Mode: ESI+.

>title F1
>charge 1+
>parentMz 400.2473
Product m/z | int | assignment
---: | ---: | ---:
79.0541 | 0.100 | C6H7+
81.0697 | 0.134 | C6H9+
84.0442 | 0.148 | C4H6NO+
93.0697 | 0.090 | C7H9+
95.0854 | 0.086 | C7H11+
105.0697 | 0.239 | C8H9+
107.0853 | 0.200 | C8H11+
131.0853 | 0.085 | C10H11+
145.1009 | 0.303 | C11H13+
152.0339 | 0.089 | C7H6NO3+
159.1164 | 0.150 | C12H15+
178.0859 | 0.166 | C10H12NO2+
188.0550 | 0.115 | 
196.0965 | 0.375 | C10H14NO3+
201.1634 | 1.000 | C15H21+
202.1668 | 0.100 | 
382.2358 | 0.192 | C24H32NO3+ (H2O lost)
400.2460 | 0.386 | precursor
Result: C24H33NO4, [M+H]+: Altersetin or an isomer (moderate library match). C1(O)=NC(C(C)O)C(=O)C1=C(O)C1(C)C(C=CC=CC)C=CC2CC(C)CCC21 The isomer CC=CC=CC1C=CC2CC(C)CCC2C1(C)C(=O)c1c(O)[nH]c(C(C)O)c1O fits about as well. tR 7.7 min.

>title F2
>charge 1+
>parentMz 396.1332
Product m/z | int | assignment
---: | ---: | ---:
69.0698 | 0.345 | 
83.0853 | 0.114 | 
105.0333 | 0.319 | C7H5O+
120.0806 | 0.652 | C8H10N+
148.0753 | 0.110 | C9H10NO+
153.0543 | 0.321 | 
233.0704 | 0.166 | C15H9N2O+
249.0653 | 0.469 | C15H9N2O2+
251.1792 | 0.099 | 
275.1272 | 0.292 | 
278.0918 | 1.000 | C16H12N3O2+
279.0951 | 0.104 | 
310.1090 | 0.103 | C21H14N2O+•
311.1170 | 0.283 | C21H15N2O+ (C3H3NO2 lost)
337.0958 | 0.196 | C22H13N2O2+ (C2H5NO lost)
339.1118 | 0.589 | C22H15N2O2+ (C2H3NO lost)
365.0911 | 0.102 | C23H13N2O3+ (CH5N lost)
396.1310 | 0.417 | precursor
Result: Formula C24H17N3O3, ion [M+H]+. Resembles 6'-methyl-3-phenylspiro[oxirane-2,7'-quinazolino[3,2-a][1,4]benzodiazepine]-5',13'-dione (CN1C(=O)c2ccccc2-n2c(nc3ccccc3c2=O)C12OC2c1ccccc1) but not peak for peak; possibly an isomer. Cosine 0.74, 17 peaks. tR 7.7 min.

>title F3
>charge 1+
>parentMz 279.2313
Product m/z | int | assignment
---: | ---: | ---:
67.0542 | 0.639 | C5H7+
69.0698 | 0.166 | C5H9+
81.0697 | 1.000 | C6H9+
83.0853 | 0.148 | C6H11+
93.0697 | 0.095 | C7H9+
95.0853 | 0.971 | C7H11+
97.1010 | 0.111 | C7H13+
107.0853 | 0.099 | C8H11+
109.1010 | 0.553 | C8H13+
121.1009 | 0.122 | C9H13+
123.1165 | 0.362 | C9H15+
135.1165 | 0.115 | C10H15+
137.1322 | 0.219 | C10H17+
149.1321 | 0.096 | C11H17+
173.1321 | 0.090 | 
245.2258 | 0.128 | 
263.2364 | 0.230 | 
279.2312 | 0.543 | precursor
Result: Composition C18H31O2+; not identified further. tR 7.7 min.

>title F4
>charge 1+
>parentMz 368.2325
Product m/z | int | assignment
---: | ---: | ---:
62.0601 | 0.027 | 
69.0698 | 0.078 | C5H9+
81.0697 | 0.022 | 
86.0598 | 0.043 | 
116.1067 | 0.052 | 
123.1165 | 0.036 | 
130.0649 | 0.866 | C9H8N+
131.0683 | 0.051 | 
132.0805 | 0.047 | 
144.0805 | 0.218 | 
198.1273 | 1.000 | C14H16N+
199.1308 | 0.088 | 
283.2625 | 0.029 | 
300.1699 | 0.316 | C17H22N3O2+ (C5H8 lost)
301.1726 | 0.039 | 
312.1698 | 0.255 | C18H22N3O2+ (C4H8 lost)
313.1732 | 0.035 | 
340.3197 | 0.034 | 
Result: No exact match. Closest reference: Tryprostatin B, CC(C)=CCc1[nH]c2ccccc2c1CC1NC(=O)C2CCCN2C1=O ([M+H]+ 352.2020), shifted by +16.0313 (+CH4). Ion C22H30N3O2+, neutral C22H29N3O2. The scaffold is a hypothesis. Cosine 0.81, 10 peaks. tR 7.7 min.

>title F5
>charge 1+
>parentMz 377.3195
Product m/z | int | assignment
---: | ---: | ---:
57.0701 | 0.145 | C4H9+
69.0698 | 0.700 | C5H9+
70.0651 | 0.090 | 
81.0697 | 0.143 | C6H9+
83.0854 | 0.208 | C6H11+
95.0853 | 0.076 | C7H11+
116.0704 | 0.172 | 
123.1165 | 0.063 | C9H15+
125.1322 | 0.083 | C9H17+
157.1008 | 0.348 | C12H13+
159.1165 | 0.271 | C12H15+
171.1164 | 0.083 | C13H15+
183.1165 | 0.062 | C14H15+
251.1789 | 0.123 | C19H23+
252.1857 | 0.063 | 
253.1944 | 0.094 | C19H25+
293.2258 | 0.073 | C22H29+ (C6H12 lost)
377.3192 | 1.000 | precursor
Result: Level 4: C28H41+. tR 7.7 min.

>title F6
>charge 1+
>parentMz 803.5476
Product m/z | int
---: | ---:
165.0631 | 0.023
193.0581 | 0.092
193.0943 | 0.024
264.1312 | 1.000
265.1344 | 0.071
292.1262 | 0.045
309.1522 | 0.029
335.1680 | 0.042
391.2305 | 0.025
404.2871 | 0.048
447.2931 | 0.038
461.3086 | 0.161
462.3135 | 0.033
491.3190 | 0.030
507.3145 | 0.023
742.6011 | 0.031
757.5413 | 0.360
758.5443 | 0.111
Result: No annotation. tR 7.7 min.

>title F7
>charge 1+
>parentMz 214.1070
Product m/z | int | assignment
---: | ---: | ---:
57.0701 | 0.107 | C4H9+
69.0698 | 0.029 | 
81.0697 | 0.046 | C6H9+
85.0646 | 0.074 | C5H9O+
86.0962 | 0.042 | C5H12N+
88.0754 | 0.035 | 
93.0697 | 0.026 | 
97.0646 | 0.025 | 
102.0185 | 0.025 | 
140.0342 | 0.027 | 
149.1322 | 0.025 | 
149.9400 | 0.032 | 
154.0859 | 0.029 | 
155.0703 | 0.029 | 
172.0964 | 1.000 | C8H14NO3+ (C2H2O lost)
173.1000 | 0.046 | 
196.0963 | 0.059 | C10H14NO3+ (H2O lost)
214.1069 | 0.930 | precursor
Result: Composition C10H16NO4+; not identified further. tR 7.8 min.

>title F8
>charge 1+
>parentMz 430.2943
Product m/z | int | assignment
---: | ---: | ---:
161.1321 | 0.101 | C12H17+
163.1478 | 0.060 | C12H19+
170.1172 | 0.291 | C9H16NO2+ (piece *c1c(O)c(C(C)CC)n(C)c1O)
182.1172 | 0.239 | C10H16NO2+
196.0963 | 0.074 | C10H14NO3+ (piece *C(=O)c1c(O)c(C(C)CC)n(C)c1O)
196.1330 | 0.061 | C11H18NO2+
213.1632 | 0.057 | C16H21+
214.1069 | 1.000 | C10H16NO4+
215.1104 | 0.064 | 
225.1633 | 0.053 | C17H21+
316.2260 | 0.078 | C20H30NO2+
340.2263 | 0.108 | C22H30NO2+ (C4H10O2 lost)
358.2369 | 0.113 | C22H32NO3+ (piece *C1C=CC2CC(C)CC(C)C2C1C(=O)c1c(O)c(C(C)CC)n(C)c1O)
388.2841 | 0.055 | C24H38NO3+ (C2H2O lost)
394.2729 | 0.178 | C26H36NO2+ (2 H2O lost)
412.2835 | 0.846 | C26H38NO3+ (H2O lost)
413.2869 | 0.151 | 
430.2934 | 0.128 | precursor
Result: [M+H]+ of C26H39NO4; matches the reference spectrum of CCC(C)c1c(O)c(C(=O)C2C3C(C)CC(C)CC3C=CC2C2(C)OC2C)c(O)n1C. Isomers are not excluded. tR 7.8 min.

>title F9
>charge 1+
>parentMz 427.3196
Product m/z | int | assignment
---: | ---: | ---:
57.0701 | 0.193 | C4H9+
69.0698 | 1.000 | C5H9+
81.0698 | 0.216 | C6H9+
83.0854 | 0.308 | C6H11+
95.0853 | 0.151 | C7H11+
107.0853 | 0.111 | C8H11+
123.1165 | 0.149 | C9H15+
125.1323 | 0.167 | C9H17+
133.1009 | 0.100 | C10H13+
145.1009 | 0.130 | C11H13+
161.1322 | 0.172 | C12H17+
202.1070 | 0.158 | 
285.1843 | 0.163 | C19H25O2+
311.2940 | 0.104 | C20H39O2+
326.2679 | 0.206 | 
326.7699 | 0.146 | 
409.3094 | 0.344 | C28H41O2+ (H2O lost)
427.3199 | 0.545 | precursor
Result: Composition C28H43O3+; not identified further. tR 7.8 min.

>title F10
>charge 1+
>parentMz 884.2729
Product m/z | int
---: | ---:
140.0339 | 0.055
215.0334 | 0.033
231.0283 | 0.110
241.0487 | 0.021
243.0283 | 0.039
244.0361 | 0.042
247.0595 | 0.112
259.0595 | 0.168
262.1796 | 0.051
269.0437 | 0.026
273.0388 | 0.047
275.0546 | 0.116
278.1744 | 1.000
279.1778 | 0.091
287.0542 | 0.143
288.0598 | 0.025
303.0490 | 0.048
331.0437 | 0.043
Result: Unknown. tR 7.8 min.

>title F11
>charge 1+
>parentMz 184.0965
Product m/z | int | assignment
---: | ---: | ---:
81.0697 | 0.072 | C6H9+
97.0646 | 0.049 | C6H9O+ (C3H5NO2 lost)
114.9561 | 0.038 | 
116.9716 | 0.041 | 
117.9795 | 0.064 | 
121.1010 | 0.066 | 
125.0595 | 0.274 | C7H9O2+ (C2H5NO lost)
132.9665 | 0.041 | 
139.0751 | 0.348 | C8H11O2+ (CH3NO lost)
141.0543 | 0.035 | C7H9O3+ (C2H5N lost)
141.9830 | 0.051 | 
142.0495 | 0.060 | C6H8NO3+ (C3H6 lost)
142.0861 | 0.051 | C7H12NO2+ (C2H2O lost)
157.0857 | 0.056 | C8H13O3+ (HCN lost)
166.0857 | 0.089 | C9H12NO2+ (H2O lost)
167.0700 | 0.200 | C9H11O3+ (NH3 lost)
167.1062 | 0.042 | 
184.0965 | 1.000 | precursor
Result: Composition C9H14NO3+; not identified further. tR 7.8 min.

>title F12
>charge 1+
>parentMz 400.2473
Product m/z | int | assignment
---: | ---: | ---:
79.0542 | 0.088 | C6H7+
81.0698 | 0.115 | C6H9+
84.0443 | 0.137 | C4H6NO+
95.0854 | 0.087 | C7H11+
105.0698 | 0.217 | C8H9+
107.0854 | 0.183 | C8H11+
119.0854 | 0.083 | C9H11+
145.1010 | 0.291 | C11H13+
152.0340 | 0.087 | C7H6NO3+
159.1166 | 0.139 | C12H15+
178.0860 | 0.142 | C10H12NO2+
188.0552 | 0.123 | 
196.0966 | 0.377 | C10H14NO3+
200.0914 | 0.089 | 
201.1635 | 1.000 | C15H21+
202.1668 | 0.092 | 
382.2354 | 0.180 | 
400.2458 | 0.373 | precursor
Result: [M+H]+ of C24H33NO4. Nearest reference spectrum Altersetin, CC=CC=CC1C=CC2CC(C)CCC2C1(C)C(O)=C1C(=O)C(C(C)O)N=C1O; the fit is partial, so an isomer is as likely. The isomer CC=CC=CC1C=CC2CC(C)CCC2C1(C)C(=O)c1c(O)[nH]c(C(C)O)c1O fits about as well. tR 7.9 min.

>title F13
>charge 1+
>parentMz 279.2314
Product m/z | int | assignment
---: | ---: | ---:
67.0543 | 0.709 | C5H7+
69.0699 | 0.123 | C5H9+
81.0698 | 0.986 | C6H9+
83.0854 | 0.095 | C6H11+
93.0698 | 0.112 | C7H9+
95.0854 | 1.000 | C7H11+
97.1011 | 0.079 | C7H13+
107.0854 | 0.102 | C8H11+
109.1011 | 0.450 | C8H13+
121.1010 | 0.113 | C9H13+
123.1166 | 0.326 | C9H15+
135.1166 | 0.106 | C10H15+
137.1323 | 0.223 | C10H17+
149.0231 | 0.113 | 
149.1322 | 0.083 | C11H17+
151.1478 | 0.087 | C11H19+
173.1323 | 0.122 | 
279.2316 | 0.522 | precursor
Result: Composition C18H31O2+; not identified further. Likely class: Fatty Acyls. tR 7.9 min.

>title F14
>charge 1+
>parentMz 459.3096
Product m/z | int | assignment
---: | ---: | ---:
57.0701 | 0.115 | C4H9+
69.0699 | 0.493 | C5H9+
81.0698 | 0.101 | C6H9+
83.0854 | 0.182 | C6H11+
93.0697 | 0.104 | C7H9+
95.0854 | 0.122 | C7H11+
107.0853 | 0.118 | C8H11+
121.1010 | 0.080 | C9H13+
125.1323 | 0.126 | C9H17+
127.0751 | 0.100 | C7H11O2+
147.1166 | 0.078 | C11H15+
149.1322 | 0.464 | C11H17+
191.1064 | 0.215 | C12H15O2+
219.2104 | 0.124 | C16H27+
245.1532 | 0.099 | C16H21O2+
315.2311 | 1.000 | C21H31O2+
316.2346 | 0.144 | 
333.2417 | 0.082 | C21H33O3+
Result: Composition C28H43O5+; not identified further. Likely class: Prenol lipids. tR 7.9 min.

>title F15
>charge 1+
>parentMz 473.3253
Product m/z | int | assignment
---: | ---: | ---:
69.0707 | 0.227 | C5H9+
97.0658 | 0.062 | 
109.1010 | 0.043 | C8H13+
115.0752 | 0.067 | C6H11O2+
121.0646 | 0.052 | C8H9O+
121.1010 | 0.041 | C9H13+
125.0959 | 0.107 | C8H13O+
139.1115 | 0.042 | C9H15O+
189.1634 | 0.052 | C14H21+
269.1895 | 0.109 | C19H25O+
271.2052 | 0.044 | C19H27O+
287.2000 | 0.080 | C19H27O2+
289.2157 | 0.072 | C19H29O2+
299.2361 | 0.178 | C21H31O+
395.2933 | 0.147 | C27H39O2+ (C2H6O3 lost)
413.3041 | 1.000 | C27H41O3+ (C2H4O2 lost)
414.3074 | 0.165 | 
473.3244 | 0.374 | precursor
Result: Likely formula C29H44O5 ([M+H]+, ion C29H45O5+). tR 7.9 min.
Ranked candidates for C29H44O5 [M+H]+: 0.08 Hecogenin acetate, CC(=O)OC1CCC2(C)C(CCC3C2CC(=O)C2(C)C3CC3OC4(CCC(C)CO4)C(C)C32)C1; 0.05 CC(=O)OC1C2OC3(CCC(C)CO3)C(C)C2C2(C)CC(=O)C3C(CCC4CCCCC43C)C12; 0.87 other

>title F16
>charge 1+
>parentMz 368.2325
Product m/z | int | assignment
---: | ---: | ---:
69.0699 | 0.093 | C5H9+
102.0913 | 0.027 | 
130.0650 | 0.870 | C9H8N+
131.0684 | 0.052 | 
132.0806 | 0.049 | 
143.0726 | 0.026 | 
144.0806 | 0.229 | 
171.0914 | 0.026 | C11H11N2+
198.1275 | 1.000 | C14H16N+
199.1308 | 0.094 | 
249.0658 | 0.021 | 
300.1700 | 0.306 | C17H22N3O2+ (C5H8 lost)
301.1732 | 0.036 | 
307.2822 | 0.021 | 
311.2940 | 0.021 | 
312.1700 | 0.260 | C18H22N3O2+ (C4H8 lost)
313.1728 | 0.036 | 
368.2303 | 0.035 | precursor
Result: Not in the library, but it fragments like Tryprostatin B (CC(C)=CCc1[nH]c2ccccc2c1CC1NC(=O)C2CCCN2C1=O) offset by +16.0313 = +CH4. Ion C22H30N3O2+, neutral C22H29N3O2. The scaffold is a hypothesis. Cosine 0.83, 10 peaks. tR 7.9 min.

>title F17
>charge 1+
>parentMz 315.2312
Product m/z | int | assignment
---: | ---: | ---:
55.0545 | 0.039 | C4H7+
57.0701 | 0.092 | C4H9+
69.0698 | 0.460 | C5H9+
81.0698 | 0.068 | C6H9+
83.0854 | 0.135 | C6H11+
93.0697 | 0.119 | C7H9+
95.0853 | 0.095 | C7H11+
107.0853 | 0.122 | C8H11+
109.1010 | 0.038 | C8H13+
121.1010 | 0.086 | C9H13+
135.1166 | 0.046 | C10H15+
145.1009 | 0.048 | C11H13+
147.1166 | 0.049 | C11H15+
149.1322 | 0.238 | C11H17+
173.0958 | 0.039 | C12H13O+
191.1063 | 0.064 | C12H15O2+
199.1478 | 0.044 | C15H19+
315.2310 | 1.000 | precursor
Result: Composition C21H31O2+; not identified further. tR 7.9 min.

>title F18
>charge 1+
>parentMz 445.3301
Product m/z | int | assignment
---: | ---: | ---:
57.0701 | 0.187 | C4H9+
69.0699 | 1.000 | C5H9+
81.0698 | 0.121 | C6H9+
83.0854 | 0.320 | C6H11+
93.0698 | 0.068 | C7H9+
95.0854 | 0.118 | C7H11+
107.0854 | 0.086 | C8H11+
109.1011 | 0.069 | C8H13+
125.1323 | 0.259 | C9H17+
133.1010 | 0.123 | C10H13+
145.1009 | 0.093 | C11H13+
149.1323 | 0.070 | C11H17+
159.1165 | 0.070 | C12H15+
161.1323 | 0.080 | C12H17+
285.1844 | 0.129 | C19H25O2+
409.2672 | 0.332 | 
410.2716 | 0.074 | 
427.3145 | 0.176 | 
Result: Composition C28H45O4+; not identified further. tR 7.9 min.
Ranked candidates for C28H44O4 [M+H]+: 0.08 CC(C)C(C)C=CC(C)C1CCC2C1(C)CCC1C23OOC2(CC(O)CCC12C)C1OC13; 0.03 CC(C)C(C)C=CC(C)C1CCC2C1(C)CCC1C23OOC2(C=C3O)CC(O)CCC12C; 0.89 other

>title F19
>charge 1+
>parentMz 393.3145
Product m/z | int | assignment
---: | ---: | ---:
57.0701 | 0.202 | C4H9+
69.0699 | 1.000 | C5H9+
81.0698 | 0.122 | C6H9+
83.0854 | 0.332 | C6H11+
95.0854 | 0.140 | C7H11+
109.1010 | 0.115 | C8H13+
113.0596 | 0.172 | 
125.1323 | 0.115 | C9H17+
157.1009 | 0.140 | C12H13+
175.1115 | 0.114 | C12H15O+
182.1174 | 0.217 | 
209.1322 | 0.110 | C16H17+
249.1634 | 0.276 | C19H21+
251.1789 | 0.192 | C19H23+
267.1739 | 0.216 | C19H23O+
375.3037 | 0.499 | C28H39+ (H2O lost)
376.3069 | 0.103 | 
393.3142 | 0.680 | precursor
Result: Composition C28H41O+; not identified further. tR 7.9 min.

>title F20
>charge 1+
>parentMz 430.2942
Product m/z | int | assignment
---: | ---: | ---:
161.1322 | 0.104 | C12H17+
163.1479 | 0.062 | C12H19+
170.1172 | 0.284 | C9H16NO2+ (piece *c1c(O)c(C(C)CC)n(C)c1O)
182.1173 | 0.260 | C10H16NO2+
196.0964 | 0.081 | C10H14NO3+ (piece *C(=O)c1c(O)c(C(C)CC)n(C)c1O)
196.1330 | 0.058 | C11H18NO2+
213.1634 | 0.055 | C16H21+
214.1070 | 1.000 | C10H16NO4+
215.1104 | 0.067 | 
316.2261 | 0.078 | C20H30NO2+
340.2264 | 0.107 | C22H30NO2+ (C4H10O2 lost)
358.2370 | 0.130 | C22H32NO3+ (piece *C1C=CC2CC(C)CC(C)C2C1C(=O)c1c(O)c(C(C)CC)n(C)c1O)
384.2891 | 0.057 | C25H38NO2+ (CH2O2 lost)
388.2838 | 0.057 | C24H38NO3+ (C2H2O lost)
394.2732 | 0.190 | C26H36NO2+ (2 H2O lost)
412.2836 | 0.868 | C26H38NO3+ (H2O lost)
413.2871 | 0.179 | 
430.2940 | 0.151 | precursor
Result: C26H39NO4, [M+H]+, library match (level 2). SMILES CCC(C)c1c(O)c(C(=O)C2C3C(C)CC(C)CC3C=CC2C2(C)OC2C)c(O)n1C A positional isomer or stereoisomer could give the same spectrum. tR 8.0 min.

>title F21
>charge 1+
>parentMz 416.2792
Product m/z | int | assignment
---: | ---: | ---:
58.0653 | 0.131 | 
69.0699 | 0.086 | C5H9+
95.0855 | 0.081 | C7H11+
119.0854 | 0.154 | C9H11+
156.1017 | 0.265 | C8H14NO2+
161.1322 | 0.151 | C12H17+
163.1478 | 0.091 | C12H19+
168.1017 | 0.275 | C9H14NO2+
182.1173 | 0.085 | C10H16NO2+
200.0915 | 0.943 | C9H14NO4+
214.1071 | 0.132 | C10H16NO4+
302.2103 | 0.095 | C19H28NO2+
326.2109 | 0.126 | C21H28NO2+ (C4H10O2 lost)
344.2213 | 0.134 | C21H30NO3+ (C4H8O lost)
380.2581 | 0.205 | C25H34NO2+ (2 H2O lost)
398.2681 | 1.000 | C25H36NO3+ (H2O lost)
399.2717 | 0.173 | 
416.2791 | 0.112 | precursor
Result: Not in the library, but it fragments like a known compound (CCC(C)c1c(O)c(C(=O)C2C3C(C)CC(C)CC3C=CC2C2(C)OC2C)c(O)n1C) offset by -14.0157 = -CH2. Formula C25H37NO4, [M+H]+. Suggests one CH2 fewer (demethylated form or lower homolog). The scaffold is a hypothesis. tR 8.0 min.

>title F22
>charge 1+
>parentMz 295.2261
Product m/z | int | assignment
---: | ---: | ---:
67.0543 | 0.343 | C5H7+
71.0855 | 0.538 | C5H11+
81.0698 | 0.548 | C6H9+
83.0854 | 0.256 | C6H11+
93.0697 | 0.427 | C7H9+
95.0854 | 0.388 | C7H11+
99.0803 | 0.545 | C6H11O+
107.0854 | 0.313 | C8H11+
109.1010 | 0.208 | C8H13+
111.0802 | 0.250 | C7H11O+
121.1010 | 0.282 | C9H13+
133.1010 | 0.245 | C10H13+
135.1166 | 0.411 | C10H15+
149.1323 | 0.227 | C11H17+
151.1115 | 0.348 | C10H15O+
161.1321 | 0.247 | C12H17+
179.1427 | 0.658 | C12H19O+
277.2159 | 1.000 | C18H29O2+ (H2O lost)
Result: Likely formula C18H30O3 ([M+H]+, ion C18H31O3+). tR 8.0 min.

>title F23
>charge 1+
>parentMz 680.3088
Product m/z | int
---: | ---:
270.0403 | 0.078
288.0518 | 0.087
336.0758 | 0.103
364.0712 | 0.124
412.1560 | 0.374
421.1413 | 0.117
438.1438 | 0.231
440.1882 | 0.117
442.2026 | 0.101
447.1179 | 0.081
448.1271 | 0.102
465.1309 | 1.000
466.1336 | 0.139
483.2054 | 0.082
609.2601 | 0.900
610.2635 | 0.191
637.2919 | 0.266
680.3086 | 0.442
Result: Unassigned. tR 8.0 min.

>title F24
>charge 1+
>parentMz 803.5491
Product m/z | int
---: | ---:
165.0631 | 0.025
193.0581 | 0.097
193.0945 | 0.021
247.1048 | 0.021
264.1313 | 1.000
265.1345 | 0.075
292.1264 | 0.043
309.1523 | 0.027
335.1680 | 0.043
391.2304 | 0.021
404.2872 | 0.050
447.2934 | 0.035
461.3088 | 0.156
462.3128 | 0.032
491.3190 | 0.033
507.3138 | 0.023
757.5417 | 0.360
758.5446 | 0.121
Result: Not annotated. tR 8.0 min.

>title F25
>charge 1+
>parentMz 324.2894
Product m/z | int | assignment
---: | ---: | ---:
57.0701 | 0.207 | C4H9+
62.0602 | 0.896 | C2H8NO+
67.0542 | 0.132 | C5H7+
69.0698 | 0.344 | C5H9+
71.0854 | 0.160 | C5H11+
81.0697 | 0.255 | C6H9+
83.0854 | 0.361 | C6H11+
95.0854 | 0.274 | C7H11+
97.1010 | 0.325 | C7H13+
109.1010 | 0.168 | C8H13+
111.1166 | 0.160 | C8H15+
121.1010 | 0.152 | C9H13+
135.1166 | 0.181 | C10H15+
247.2416 | 0.203 | C18H31+ (C2H7NO2 lost)
265.2520 | 0.190 | C18H33O+ (C2H5NO lost)
282.2785 | 1.000 | C18H36NO+ (C2H2O lost)
283.2820 | 0.389 | 
324.2882 | 0.169 | precursor
Result: N-acylethanolamine; NAE 18:2; C20H37NO2; [M+H]+. Double-bond position and branching are not determined. tR 8.0 min.

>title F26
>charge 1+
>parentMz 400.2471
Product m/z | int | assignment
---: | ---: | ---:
81.0698 | 0.102 | C6H9+
84.0443 | 0.151 | C4H6NO+
95.0854 | 0.095 | C7H11+
105.0697 | 0.245 | C8H9+
107.0854 | 0.189 | C8H11+
119.0853 | 0.103 | C9H11+
131.0854 | 0.090 | C10H11+
145.1010 | 0.304 | C11H13+
152.0339 | 0.093 | C7H6NO3+
159.1165 | 0.146 | C12H15+
178.0860 | 0.168 | C10H12NO2+
188.0551 | 0.121 | 
196.0966 | 0.375 | C10H14NO3+
200.0915 | 0.116 | 
201.1634 | 1.000 | C15H21+
202.1669 | 0.098 | 
382.2346 | 0.196 | 
400.2445 | 0.352 | precursor
Result: Formula C24H33NO4, ion [M+H]+. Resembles Altersetin (CC=CC=CC1C=CC2CC(C)CCC2C1(C)C(O)=C1C(=O)C(C(C)O)N=C1O) but not peak for peak; possibly an isomer. Alternative with the same formula: CC=CC=CC1C=CC2CC(C)CCC2C1(C)C(=O)c1c(O)[nH]c(C(C)O)c1O. tR 8.0 min.

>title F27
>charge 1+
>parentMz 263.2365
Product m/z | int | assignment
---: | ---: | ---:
67.0542 | 0.289 | C5H7+
81.0698 | 0.490 | C6H9+
83.0854 | 0.094 | C6H11+
93.0697 | 0.114 | C7H9+
95.0854 | 0.524 | C7H11+
107.0853 | 0.100 | C8H11+
109.1010 | 0.352 | C8H13+
121.1010 | 0.142 | C9H13+
123.1166 | 0.206 | C9H15+
133.1010 | 0.134 | C10H13+
135.1166 | 0.105 | C10H15+
147.1165 | 0.114 | C11H15+
149.1322 | 0.112 | C11H17+
161.1322 | 0.118 | C12H17+
163.1478 | 0.096 | C12H19+
175.1478 | 0.089 | C13H19+ (C5H12O lost)
245.2260 | 0.365 | C18H29+ (H2O lost)
263.2365 | 1.000 | precursor
Result: Composition C18H31O+; not identified further. tR 8.0 min.

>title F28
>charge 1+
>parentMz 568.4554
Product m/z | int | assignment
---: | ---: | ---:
62.0602 | 0.046 | C2H8NO+
81.0698 | 0.129 | C6H9+
84.0807 | 0.056 | C5H10N+
95.0853 | 0.027 | 
102.0912 | 0.289 | C5H12NO+
123.1166 | 0.373 | C9H15+
311.2937 | 0.442 | C20H39O2+
312.2970 | 0.039 | 
328.3205 | 0.028 | 
368.3513 | 1.000 | C23H46NO2+
369.3546 | 0.114 | 
394.3666 | 0.044 | C25H48NO2+
568.4556 | 0.638 | precursor
Result: Likely formula C33H61NO6 ([M+H]+, ion C33H62NO6+). tR 8.0 min.
Ranked candidates for C33H61NO6 [M+H]+: 0.22 CCCCCCCCCCCCCCCCCC(=O)OCCN1C(C)(C)CC(OC(=O)CCC(=O)O)CC1(C)C (in silico); 0.78 other

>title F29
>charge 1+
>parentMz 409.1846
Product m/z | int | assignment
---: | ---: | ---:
57.0701 | 0.181 | C4H9+
69.0699 | 1.000 | C5H9+
81.0698 | 0.176 | C6H9+
83.0854 | 0.864 | C6H11+
99.0439 | 0.118 | C5H7O2+
111.0802 | 0.234 | C7H11O+
125.0595 | 0.123 | C7H9O2+
137.0959 | 0.211 | C9H13O+
139.1480 | 0.089 | C10H19+
154.0495 | 0.102 | 
191.1063 | 0.142 | C12H15O2+
249.1115 | 0.323 | C14H17O4+
263.1272 | 0.177 | C15H19O4+
267.1224 | 0.091 | C14H19O5+
355.1531 | 0.117 | C21H23O5+ (3 H2O lost)
373.1636 | 0.244 | C21H25O6+ (2 H2O lost)
391.1743 | 0.133 | C21H27O7+ (H2O lost)
391.2970 | 0.140 | 
Result: Composition C21H29O8+; not identified further. tR 8.1 min.

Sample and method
Organism listed for the study: Alternaria
Acquired on: Q Exactive
Sample: method: C18 reverse phase, positive ESI, Q Exactive; time: 3 weeks; material: fungal culture extract; extract: ethyl acetate
Title: Chemical and Genetic Fungal Diversity
Keywords: LCMS, ALTERNARIA
Accession: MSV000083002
